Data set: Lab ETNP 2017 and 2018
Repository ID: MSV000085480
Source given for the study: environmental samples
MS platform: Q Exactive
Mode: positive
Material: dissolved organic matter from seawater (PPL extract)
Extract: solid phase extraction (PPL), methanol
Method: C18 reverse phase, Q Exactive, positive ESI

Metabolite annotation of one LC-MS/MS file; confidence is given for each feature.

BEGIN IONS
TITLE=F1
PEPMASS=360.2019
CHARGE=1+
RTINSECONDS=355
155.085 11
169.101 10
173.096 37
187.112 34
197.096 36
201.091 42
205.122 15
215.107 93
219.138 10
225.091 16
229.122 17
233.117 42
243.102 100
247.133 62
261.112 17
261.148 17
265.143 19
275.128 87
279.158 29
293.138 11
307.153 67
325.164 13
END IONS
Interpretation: Likely formula C17H26O7 ([M+NH4]+, ion C17H30NO7+). Confidence 0.97.
Fragment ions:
325.164 = C17H25O6+ loss of H2O + NH3
307.153 = C17H23O5+ loss of 2 H2O + NH3
293.138 = C16H21O5+ loss of CH9NO2
279.158 = C16H23O4+ loss of CH7NO3
275.128 = C16H19O4+ loss of CH11NO3
265.143 = C15H21O4+ loss of C2H9NO3
261.148 = C16H21O3+ loss of CH9NO4
261.112 = C15H17O4+ loss of C2H13NO3
247.133 = C15H19O3+
243.102 = C15H15O3+
233.117 = C14H17O3+
229.122 = C15H17O2+
219.138 = C14H19O2+
215.107 = C14H15O2+
197.096 = C14H13O+
187.112 = C13H15O+
173.096 = C12H13O+
169.101 = C13H13+
155.085 = C12H11+

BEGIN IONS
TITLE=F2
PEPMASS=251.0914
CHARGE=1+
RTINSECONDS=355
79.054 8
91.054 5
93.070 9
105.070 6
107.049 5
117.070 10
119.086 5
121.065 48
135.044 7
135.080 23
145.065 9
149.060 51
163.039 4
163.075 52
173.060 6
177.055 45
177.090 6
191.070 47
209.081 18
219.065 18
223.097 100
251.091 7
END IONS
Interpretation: Composition C13H15O5+; not identified further. Confidence 1.00.
Fragment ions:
251.091 = C13H15O5+ (precursor)
223.097 = C12H15O4+ loss of CO
219.065 = C12H11O4+ loss of CH4O
209.081 = C11H13O4+ loss of C2H2O
191.070 = C11H11O3+ loss of C2H4O2
177.055 = C10H9O3+ loss of C3H6O2
173.060 = C11H9O2+ loss of C2H6O3
163.075 = C10H11O2+ loss of C3H4O3
163.039 = C9H7O3+ loss of C4H8O2
149.060 = C9H9O2+
145.065 = C10H9O+
135.080 = C9H11O+
135.044 = C8H7O2+
121.065 = C8H9O+
119.086 = C9H11+
117.070 = C9H9+
107.049 = C7H7O+
105.070 = C8H9+
93.070 = C7H9+
91.054 = C7H7+
79.054 = C6H7+

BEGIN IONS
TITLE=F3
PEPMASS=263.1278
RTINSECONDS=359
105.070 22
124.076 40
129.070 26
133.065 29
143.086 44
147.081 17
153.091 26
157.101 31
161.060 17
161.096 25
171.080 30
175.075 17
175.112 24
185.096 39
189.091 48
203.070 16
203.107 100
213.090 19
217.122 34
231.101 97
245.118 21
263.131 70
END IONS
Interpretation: Not annotated.

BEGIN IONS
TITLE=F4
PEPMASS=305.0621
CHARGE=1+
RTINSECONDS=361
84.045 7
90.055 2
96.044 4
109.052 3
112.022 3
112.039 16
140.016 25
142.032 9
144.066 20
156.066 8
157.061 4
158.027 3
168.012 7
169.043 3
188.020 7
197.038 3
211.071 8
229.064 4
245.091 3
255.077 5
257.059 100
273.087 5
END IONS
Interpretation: Composition C11H17N2O4S2+; not identified further. Confidence 0.91.
Fragment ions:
257.059 = C10H13N2O4S+ loss of CH4S
211.071 = C9H11N2O4+ loss of C2H6S2
188.020 = C7H10NOS2+
168.012 = C7H6NO2S+
157.061 = C6H9N2O3+
156.066 = C7H10NO3+
144.066 = C6H10NO3+
142.032 = C6H8NOS+
140.016 = C6H6NOS+
112.039 = C5H6NO2+
96.044 = C5H6NO+
84.045 = C4H6NO+

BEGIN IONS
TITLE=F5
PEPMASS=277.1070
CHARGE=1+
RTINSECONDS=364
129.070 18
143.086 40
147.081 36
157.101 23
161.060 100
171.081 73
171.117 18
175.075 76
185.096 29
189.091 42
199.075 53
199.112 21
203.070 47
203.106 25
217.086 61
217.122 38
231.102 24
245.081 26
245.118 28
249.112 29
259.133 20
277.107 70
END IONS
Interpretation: Composition C15H17O5+; not identified further. Confidence 1.00.
Fragment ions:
277.107 = C15H17O5+ (precursor)
249.112 = C14H17O4+ loss of CO
245.081 = C14H13O4+ loss of CH4O
231.102 = C14H15O3+ loss of CH2O2
217.086 = C13H13O3+ loss of C2H4O2
203.106 = C13H15O2+ loss of C2H2O3
203.070 = C12H11O3+ loss of C3H6O2
199.112 = C14H15O+ loss of CH2O4
199.075 = C13H11O2+ loss of C2H6O3
189.091 = C12H13O2+ loss of C3H4O3
185.096 = C13H13O+ loss of C2H4O4
175.075 = C11H11O2+
171.117 = C13H15+
171.081 = C12H11O+
161.060 = C10H9O2+
157.101 = C12H13+
147.081 = C10H11O+
143.086 = C11H11+
129.070 = C10H9+

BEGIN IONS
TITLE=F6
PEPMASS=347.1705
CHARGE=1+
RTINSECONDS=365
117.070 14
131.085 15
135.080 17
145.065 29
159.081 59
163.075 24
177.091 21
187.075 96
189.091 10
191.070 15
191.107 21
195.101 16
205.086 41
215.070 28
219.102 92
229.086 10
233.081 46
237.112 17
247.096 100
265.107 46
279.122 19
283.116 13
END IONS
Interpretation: Likely formula C16H26O8 ([M+H]+, ion C16H27O8+). Confidence 0.98.
Fragment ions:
279.122 = C15H19O5+ loss of CH8O3
265.107 = C14H17O5+ loss of C2H10O3
247.096 = C14H15O4+
237.112 = C13H17O4+
233.081 = C13H13O4+
229.086 = C14H13O3+
219.102 = C13H15O3+
215.070 = C13H11O3+
195.101 = C11H15O3+
189.091 = C12H13O2+
187.075 = C12H11O2+
177.091 = C11H13O2+
163.075 = C10H11O2+
159.081 = C11H11O+
145.065 = C10H9O+
135.080 = C9H11O+
131.085 = C10H11+
117.070 = C9H9+

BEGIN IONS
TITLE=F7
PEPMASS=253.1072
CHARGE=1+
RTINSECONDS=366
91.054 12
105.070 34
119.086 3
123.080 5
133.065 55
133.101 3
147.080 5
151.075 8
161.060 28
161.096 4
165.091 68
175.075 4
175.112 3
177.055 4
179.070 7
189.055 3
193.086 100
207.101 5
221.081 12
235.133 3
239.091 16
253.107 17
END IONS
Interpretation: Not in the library, but it fragments like Papyracillic acid A (C=C1C(C)C(C)(O)OC12OC(=O)C=C2OC) offset by +26.0157 = +C2H2. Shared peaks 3, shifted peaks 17. Formula C13H16O5, [M+H]+. The link is tentative.
Fragment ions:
253.107 = C13H17O5+ (precursor)
207.101 = C12H15O3+ loss of CH2O2
193.086 = C11H13O3+ loss of C2H4O2
179.070 = C10H11O3+ loss of C3H6O2
177.055 = C10H9O3+ loss of C3H8O2
175.075 = C11H11O2+ loss of C2H6O3
165.091 = C10H13O2+ loss of C3H4O3
161.060 = C10H9O2+ loss of C3H8O3
151.075 = C9H11O2+
147.080 = C10H11O+
133.065 = C9H9O+
123.080 = C8H11O+
119.086 = C9H11+
105.070 = C8H9+
91.054 = C7H7+

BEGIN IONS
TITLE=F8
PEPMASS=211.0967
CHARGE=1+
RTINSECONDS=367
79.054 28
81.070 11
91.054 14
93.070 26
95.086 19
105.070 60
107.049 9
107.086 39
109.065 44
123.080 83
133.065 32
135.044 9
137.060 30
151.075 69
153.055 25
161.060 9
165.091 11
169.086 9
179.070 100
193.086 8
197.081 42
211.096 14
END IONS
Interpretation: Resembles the [M+H-H2O]+ spectrum of Genipin (COC(=O)C1=COC(O)C2C(CO)=CCC12, m/z 209.0808); the precursor differs by +H2. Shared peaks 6, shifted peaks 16. That gives C11H15O4+. Treat the relationship as a lead only.
Fragment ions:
211.096 = C11H15O4+ (precursor)
197.081 = C10H13O4+ loss of CH2
193.086 = C11H13O3+ loss of H2O
179.070 = C10H11O3+ loss of CH4O
169.086 = C9H13O3+ loss of C2H2O
165.091 = C10H13O2+ loss of CH2O2
161.060 = C10H9O2+ loss of CH6O2
151.075 = C9H11O2+ loss of C2H4O2
133.065 = C9H9O+ loss of C2H6O3
123.080 = C8H11O+ loss of C3H4O3
109.065 = C7H9O+
107.086 = C8H11+
107.049 = C7H7O+
105.070 = C8H9+
95.086 = C7H11+
93.070 = C7H9+
91.054 = C7H7+
81.070 = C6H9+
79.054 = C6H7+

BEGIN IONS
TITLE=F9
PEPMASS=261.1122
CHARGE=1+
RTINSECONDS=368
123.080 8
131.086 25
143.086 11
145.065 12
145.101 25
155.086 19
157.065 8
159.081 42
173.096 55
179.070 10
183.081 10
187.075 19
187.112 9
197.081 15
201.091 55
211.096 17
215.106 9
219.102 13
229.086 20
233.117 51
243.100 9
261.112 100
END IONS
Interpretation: Composition C15H17O4+; not identified further. Confidence 1.00.
Fragment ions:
261.112 = C15H17O4+ (precursor)
233.117 = C14H17O3+ loss of CO
229.086 = C14H13O3+ loss of CH4O
219.102 = C13H15O3+ loss of C2H2O
215.106 = C14H15O2+ loss of CH2O2
211.096 = C11H15O4+ loss of C4H2
201.091 = C13H13O2+ loss of C2H4O2
197.081 = C10H13O4+ loss of C5H4
187.112 = C13H15O+ loss of C2H2O3
187.075 = C12H11O2+ loss of C3H6O2
183.081 = C13H11O+ loss of C2H6O3
179.070 = C10H11O3+ loss of C5H6O
173.096 = C12H13O+ loss of C3H4O3
159.081 = C11H11O+
157.065 = C11H9O+
155.086 = C12H11+
145.101 = C11H13+
145.065 = C10H9O+
143.086 = C11H11+
131.086 = C10H11+
123.080 = C8H11O+

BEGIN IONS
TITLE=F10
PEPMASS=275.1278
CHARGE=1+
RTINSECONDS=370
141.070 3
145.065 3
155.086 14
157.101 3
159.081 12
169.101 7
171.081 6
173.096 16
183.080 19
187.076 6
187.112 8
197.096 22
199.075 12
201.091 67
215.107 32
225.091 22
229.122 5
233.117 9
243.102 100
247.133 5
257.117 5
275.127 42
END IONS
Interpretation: Composition C16H19O4+; not identified further. Confidence 1.00.
Fragment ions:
275.127 = C16H19O4+ (precursor)
257.117 = C16H17O3+ loss of H2O
247.133 = C15H19O3+ loss of CO
243.102 = C15H15O3+ loss of CH4O
233.117 = C14H17O3+ loss of C2H2O
229.122 = C15H17O2+ loss of CH2O2
225.091 = C15H13O2+ loss of CH6O2
215.107 = C14H15O2+ loss of C2H4O2
201.091 = C13H13O2+ loss of C3H6O2
199.075 = C13H11O2+ loss of C3H8O2
197.096 = C14H13O+ loss of C2H6O3
187.112 = C13H15O+ loss of C3H4O3
187.076 = C12H11O2+ loss of C4H8O2
183.080 = C13H11O+ loss of C3H8O3
173.096 = C12H13O+
171.081 = C12H11O+
169.101 = C13H13+
159.081 = C11H11O+
155.086 = C12H11+

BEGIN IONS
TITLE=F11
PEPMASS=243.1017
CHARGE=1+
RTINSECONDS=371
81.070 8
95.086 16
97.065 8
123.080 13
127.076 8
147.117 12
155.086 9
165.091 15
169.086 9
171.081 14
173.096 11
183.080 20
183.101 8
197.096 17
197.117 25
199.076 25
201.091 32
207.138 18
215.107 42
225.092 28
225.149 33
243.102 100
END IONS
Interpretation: Composition C15H15O3+; not identified further. Confidence 0.99.
Fragment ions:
243.102 = C15H15O3+ (precursor)
225.092 = C15H13O2+ loss of H2O
215.107 = C14H15O2+ loss of CO
201.091 = C13H13O2+ loss of C2H2O
199.076 = C13H11O2+ loss of C2H4O
197.096 = C14H13O+ loss of CH2O2
183.080 = C13H11O+ loss of C2H4O2
173.096 = C12H13O+ loss of C3H2O2
171.081 = C12H11O+ loss of C3H4O2
155.086 = C12H11+ loss of C3H4O3
127.076 = C7H11O2+
123.080 = C8H11O+
97.065 = C6H9O+
95.086 = C7H11+
81.070 = C6H9+

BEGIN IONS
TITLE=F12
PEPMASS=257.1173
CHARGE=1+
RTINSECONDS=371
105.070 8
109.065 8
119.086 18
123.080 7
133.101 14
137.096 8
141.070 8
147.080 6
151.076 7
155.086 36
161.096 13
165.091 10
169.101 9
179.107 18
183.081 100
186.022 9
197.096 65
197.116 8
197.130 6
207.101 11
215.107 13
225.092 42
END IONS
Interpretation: Composition C16H17O3+; not identified further. Confidence 1.00.
Fragment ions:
225.092 = C15H13O2+ loss of CH4O
215.107 = C14H15O2+ loss of C2H2O
207.101 = C12H15O3+ loss of C4H2
197.096 = C14H13O+ loss of C2H4O2
183.081 = C13H11O+ loss of C3H6O2
169.101 = C13H13+ loss of C3H4O3
165.091 = C10H13O2+ loss of C6H4O
161.096 = C11H13O+ loss of C5H4O2
155.086 = C12H11+
151.076 = C9H11O2+
147.080 = C10H11O+
141.070 = C11H9+
137.096 = C9H13O+
133.101 = C10H13+
123.080 = C8H11O+
119.086 = C9H11+
109.065 = C7H9O+
105.070 = C8H9+

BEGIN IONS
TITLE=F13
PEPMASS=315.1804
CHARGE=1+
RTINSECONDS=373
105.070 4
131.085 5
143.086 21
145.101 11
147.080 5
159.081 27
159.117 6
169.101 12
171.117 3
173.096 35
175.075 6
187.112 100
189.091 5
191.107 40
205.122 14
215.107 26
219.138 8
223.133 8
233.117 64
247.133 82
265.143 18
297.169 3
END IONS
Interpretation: Composition C16H27O6+; not identified further. Confidence 0.99.
Fragment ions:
265.143 = C15H21O4+ loss of CH6O2
247.133 = C15H19O3+ loss of CH8O3
233.117 = C14H17O3+ loss of C2H10O3
223.133 = C13H19O3+ loss of C3H8O3
219.138 = C14H19O2+ loss of C2H8O4
215.107 = C14H15O2+
205.122 = C13H17O2+
187.112 = C13H15O+
173.096 = C12H13O+
169.101 = C13H13+
159.117 = C12H15+
159.081 = C11H11O+
147.080 = C10H11O+
145.101 = C11H13+
143.086 = C11H11+
131.085 = C10H11+
105.070 = C8H9+

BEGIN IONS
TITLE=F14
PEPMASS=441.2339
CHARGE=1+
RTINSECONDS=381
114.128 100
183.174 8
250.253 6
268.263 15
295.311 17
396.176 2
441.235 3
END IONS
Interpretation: Unassigned.

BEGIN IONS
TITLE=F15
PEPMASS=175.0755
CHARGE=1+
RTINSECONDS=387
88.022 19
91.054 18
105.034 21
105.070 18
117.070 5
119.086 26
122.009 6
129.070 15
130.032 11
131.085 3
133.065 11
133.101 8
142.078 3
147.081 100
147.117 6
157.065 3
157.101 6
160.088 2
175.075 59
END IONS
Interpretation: Composition C11H11O2+; not identified further. Confidence 1.00.
Fragment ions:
175.075 = C11H11O2+ (precursor)
147.081 = C10H11O+ loss of CO
133.065 = C9H9O+ loss of C2H2O
129.070 = C10H9+ loss of CH2O2
119.086 = C9H11+ loss of C2O2
117.070 = C9H9+ loss of C2H2O2
105.070 = C8H9+ loss of C3H2O2
105.034 = C7H5O+ loss of C4H6O
91.054 = C7H7+ loss of C4H4O2

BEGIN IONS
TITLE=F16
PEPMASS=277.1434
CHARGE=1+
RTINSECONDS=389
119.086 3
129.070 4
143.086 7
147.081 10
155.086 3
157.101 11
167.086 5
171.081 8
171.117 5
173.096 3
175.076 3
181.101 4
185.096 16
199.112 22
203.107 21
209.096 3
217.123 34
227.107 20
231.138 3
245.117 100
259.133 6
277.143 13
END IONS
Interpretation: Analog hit: a known compound | CC1C(=O)OC2C3=C(CO)C(=O)C=CC3(C)CCC12 | [M+H]+ | delta +14.0157 | +CH2. (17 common, 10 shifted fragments) Likely C16H20O4, observed as [M+H]+. The formula is firmer than the structure.
Fragment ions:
277.143 = C16H21O4+ (precursor)
259.133 = C16H19O3+ loss of H2O
245.117 = C15H17O3+ loss of CH4O
231.138 = C15H19O2+ loss of CH2O2
227.107 = C15H15O2+ loss of CH6O2
217.123 = C14H17O2+ loss of C2H4O2
209.096 = C15H13O+ loss of CH8O3
203.107 = C13H15O2+ loss of C3H6O2
199.112 = C14H15O+ loss of C2H6O3
185.096 = C13H13O+ loss of C3H8O3
181.101 = C14H13+ loss of C2H8O4
175.076 = C11H11O2+
173.096 = C12H13O+
171.117 = C13H15+
171.081 = C12H11O+
157.101 = C12H13+
147.081 = C10H11O+
143.086 = C11H11+
129.070 = C10H9+
119.086 = C9H11+

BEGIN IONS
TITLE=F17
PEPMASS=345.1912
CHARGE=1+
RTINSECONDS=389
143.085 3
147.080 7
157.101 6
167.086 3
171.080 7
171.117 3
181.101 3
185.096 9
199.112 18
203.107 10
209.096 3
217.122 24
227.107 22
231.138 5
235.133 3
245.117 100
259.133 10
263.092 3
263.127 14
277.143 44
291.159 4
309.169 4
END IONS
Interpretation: Likely formula C17H28O7 ([M+H]+, ion C17H29O7+). Confidence 0.99.
Fragment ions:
291.159 = C17H23O4+ loss of 3 H2O
277.143 = C16H21O4+ loss of CH8O3
263.127 = C15H19O4+ loss of C2H10O3
259.133 = C16H19O3+ loss of CH10O4
245.117 = C15H17O3+
231.138 = C15H19O2+
227.107 = C15H15O2+
217.122 = C14H17O2+
199.112 = C14H15O+
185.096 = C13H13O+
171.080 = C12H11O+
157.101 = C12H13+
147.080 = C10H11O+

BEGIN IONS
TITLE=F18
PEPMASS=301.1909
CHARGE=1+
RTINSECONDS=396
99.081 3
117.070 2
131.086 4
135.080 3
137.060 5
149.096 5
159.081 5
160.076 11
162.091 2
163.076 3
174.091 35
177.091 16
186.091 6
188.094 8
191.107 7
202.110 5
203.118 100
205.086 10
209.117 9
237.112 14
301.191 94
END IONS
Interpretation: Composition C18H25N2O2+; not identified further. Confidence 0.99.
Fragment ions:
301.191 = C18H25N2O2+ (precursor)
203.118 = C12H15N2O+ loss of C6H10O
191.107 = C12H15O2+
186.091 = C12H12NO+
177.091 = C11H13O2+
174.091 = C11H12NO+
160.076 = C10H10NO+
159.081 = C11H11O+
149.096 = C10H13O+
137.060 = C8H9O2+

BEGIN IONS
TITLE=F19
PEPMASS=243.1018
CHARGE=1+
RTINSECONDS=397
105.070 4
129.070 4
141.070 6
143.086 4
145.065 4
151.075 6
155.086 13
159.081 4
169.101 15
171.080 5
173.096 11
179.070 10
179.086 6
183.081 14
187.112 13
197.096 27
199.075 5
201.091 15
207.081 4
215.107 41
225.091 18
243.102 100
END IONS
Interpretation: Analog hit: Psilostachyin B | C=C1C(=O)OC2C1CCC(C)=C1CCC(=O)OC12C | [M+H-H2O]+ | delta -2.0157 | -H2. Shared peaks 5, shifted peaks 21. Ion formula C15H15O3+. The link is tentative.
Fragment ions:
243.102 = C15H15O3+ (precursor)
225.091 = C15H13O2+ loss of H2O
215.107 = C14H15O2+ loss of CO
201.091 = C13H13O2+ loss of C2H2O
199.075 = C13H11O2+ loss of C2H4O
197.096 = C14H13O+ loss of CH2O2
187.112 = C13H15O+ loss of C2O2
183.081 = C13H11O+ loss of C2H4O2
179.086 = C14H11+ loss of CH2O2 + H2O
173.096 = C12H13O+ loss of C3H2O2
171.080 = C12H11O+ loss of C3H4O2
169.101 = C13H13+ loss of C2H2O3
159.081 = C11H11O+ loss of C4H4O2
155.086 = C12H11+ loss of C3H4O3
145.065 = C10H9O+ loss of C5H6O2
143.086 = C11H11+
141.070 = C11H9+
129.070 = C10H9+
105.070 = C8H9+

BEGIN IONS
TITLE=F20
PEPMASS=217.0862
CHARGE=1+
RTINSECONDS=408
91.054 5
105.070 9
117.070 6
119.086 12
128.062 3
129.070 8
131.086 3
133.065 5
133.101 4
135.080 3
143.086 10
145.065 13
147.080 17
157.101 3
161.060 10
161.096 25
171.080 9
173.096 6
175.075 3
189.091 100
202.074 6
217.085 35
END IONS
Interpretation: Composition C13H13O3+; not identified further. Confidence 1.00.
Fragment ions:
217.085 = C13H13O3+ (precursor)
189.091 = C12H13O2+ loss of CO
173.096 = C12H13O+ loss of CO2
171.080 = C12H11O+ loss of CH2O2
161.096 = C11H13O+ loss of C2O2
161.060 = C10H9O2+ loss of C3H4O
147.080 = C10H11O+ loss of C3H2O2
145.065 = C10H9O+ loss of C3H4O2
143.086 = C11H11+ loss of C2H2O3
133.101 = C10H13+ loss of C3O3
133.065 = C9H9O+ loss of C4H4O2
129.070 = C10H9+ loss of C3H4O3
119.086 = C9H11+ loss of C4H2O3
117.070 = C9H9+
105.070 = C8H9+
91.054 = C7H7+

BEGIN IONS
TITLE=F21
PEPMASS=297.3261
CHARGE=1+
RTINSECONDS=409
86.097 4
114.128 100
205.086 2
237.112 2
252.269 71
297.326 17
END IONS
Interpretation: Likely formula C19H40N2 ([M+H]+, ion C19H41N2+). Confidence 0.96.
Candidates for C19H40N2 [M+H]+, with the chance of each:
CN(C)CCCCCNC1CCCCCCCCCCC1 (in silico): 0.13
other: 0.87
Fragment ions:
297.326 = C19H41N2+ (precursor)
252.269 = C17H34N+ loss of C2H7N
114.128 = C7H16N+
86.097 = C5H12N+

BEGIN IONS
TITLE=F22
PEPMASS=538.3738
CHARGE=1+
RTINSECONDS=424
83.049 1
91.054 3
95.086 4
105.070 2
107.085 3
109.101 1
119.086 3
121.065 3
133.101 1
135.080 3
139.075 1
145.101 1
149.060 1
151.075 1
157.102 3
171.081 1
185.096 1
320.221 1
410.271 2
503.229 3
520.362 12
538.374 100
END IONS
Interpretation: Ion formula probably C30H52NO7+. Confidence 0.57.
Fragment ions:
538.374 = C30H52NO7+ (precursor)
520.362 = C30H50NO6+ loss of H2O
320.221 = C19H30NO3+
185.096 = C13H13O+
171.081 = C12H11O+
157.102 = C12H13+
151.075 = C9H11O2+
149.060 = C9H9O2+
145.101 = C11H13+
139.075 = C8H11O2+
135.080 = C9H11O+
133.101 = C10H13+
121.065 = C8H9O+
119.086 = C9H11+
109.101 = C8H13+
107.085 = C8H11+
105.070 = C8H9+
95.086 = C7H11+
91.054 = C7H7+
83.049 = C5H7O+

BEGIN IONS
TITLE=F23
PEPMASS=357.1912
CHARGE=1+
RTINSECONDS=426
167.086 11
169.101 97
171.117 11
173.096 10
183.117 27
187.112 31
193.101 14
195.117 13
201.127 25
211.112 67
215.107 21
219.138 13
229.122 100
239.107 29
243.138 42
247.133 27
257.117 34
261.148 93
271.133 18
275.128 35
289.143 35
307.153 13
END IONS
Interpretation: Likely formula C18H28O7 ([M+H]+, ion C18H29O7+). Confidence 0.99.
Fragment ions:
307.153 = C17H23O5+ loss of CH6O2
289.143 = C17H21O4+ loss of CH8O3
275.128 = C16H19O4+ loss of C2H10O3
271.133 = C17H19O3+ loss of CH10O4
261.148 = C16H21O3+ loss of C2H8O4
257.117 = C16H17O3+
247.133 = C15H19O3+
243.138 = C16H19O2+
239.107 = C16H15O2+
229.122 = C15H17O2+
219.138 = C14H19O2+
211.112 = C15H15O+
195.117 = C15H15+
193.101 = C15H13+
187.112 = C13H15O+
183.117 = C14H15+
173.096 = C12H13O+
171.117 = C13H15+
169.101 = C13H13+
167.086 = C13H11+

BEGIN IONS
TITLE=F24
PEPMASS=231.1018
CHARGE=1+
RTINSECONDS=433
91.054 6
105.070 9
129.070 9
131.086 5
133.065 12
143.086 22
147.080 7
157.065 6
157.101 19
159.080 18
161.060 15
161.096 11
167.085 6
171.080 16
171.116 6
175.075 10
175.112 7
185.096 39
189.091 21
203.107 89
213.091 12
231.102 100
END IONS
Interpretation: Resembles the [M+H-H2O]+ spectrum of Psilostachyin B (C=C1C(=O)OC2C1CCC(C)=C1CCC(=O)OC12C, m/z 245.1172); the precursor differs by -CH2. 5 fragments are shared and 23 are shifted. That gives C14H15O3+. The formula is firmer than the structure.
Fragment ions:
231.102 = C14H15O3+ (precursor)
213.091 = C14H13O2+ loss of H2O
203.107 = C13H15O2+ loss of CO
189.091 = C12H13O2+ loss of C2H2O
185.096 = C13H13O+ loss of CH2O2
175.112 = C12H15O+ loss of C2O2
175.075 = C11H11O2+ loss of C3H4O
171.080 = C12H11O+ loss of C2H4O2
167.085 = C13H11+ loss of CH2O2 + H2O
161.096 = C11H13O+ loss of C3H2O2
161.060 = C10H9O2+ loss of C4H6O
159.080 = C11H11O+ loss of C3H4O2
157.101 = C12H13+ loss of C2H2O3
147.080 = C10H11O+ loss of C4H4O2
143.086 = C11H11+ loss of C3H4O3
133.065 = C9H9O+ loss of C5H6O2
131.086 = C10H11+
129.070 = C10H9+
105.070 = C8H9+
91.054 = C7H7+

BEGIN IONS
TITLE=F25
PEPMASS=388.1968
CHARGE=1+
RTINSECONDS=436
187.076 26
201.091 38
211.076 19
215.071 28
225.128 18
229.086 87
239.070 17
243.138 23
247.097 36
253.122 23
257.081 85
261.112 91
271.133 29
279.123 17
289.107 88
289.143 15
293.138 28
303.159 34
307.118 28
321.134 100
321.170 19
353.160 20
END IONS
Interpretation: Likely formula C18H26O8 ([M+NH4]+, ion C18H30NO8+). Confidence 0.94.
Fragment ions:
353.160 = C18H25O7+ loss of H2O + NH3
321.134 = C17H21O6+ loss of CH9NO2
307.118 = C16H19O6+ loss of C2H11NO2
293.138 = C16H21O5+ loss of C2H9NO3
289.143 = C17H21O4+ loss of CH9NO4
289.107 = C16H17O5+ loss of C2H13NO3
279.123 = C15H19O5+
271.133 = C17H19O3+
261.112 = C15H17O4+
257.081 = C15H13O4+
253.122 = C17H17O2+
243.138 = C16H19O2+
225.128 = C16H17O+
211.076 = C14H11O2+
201.091 = C13H13O2+
187.076 = C12H11O2+
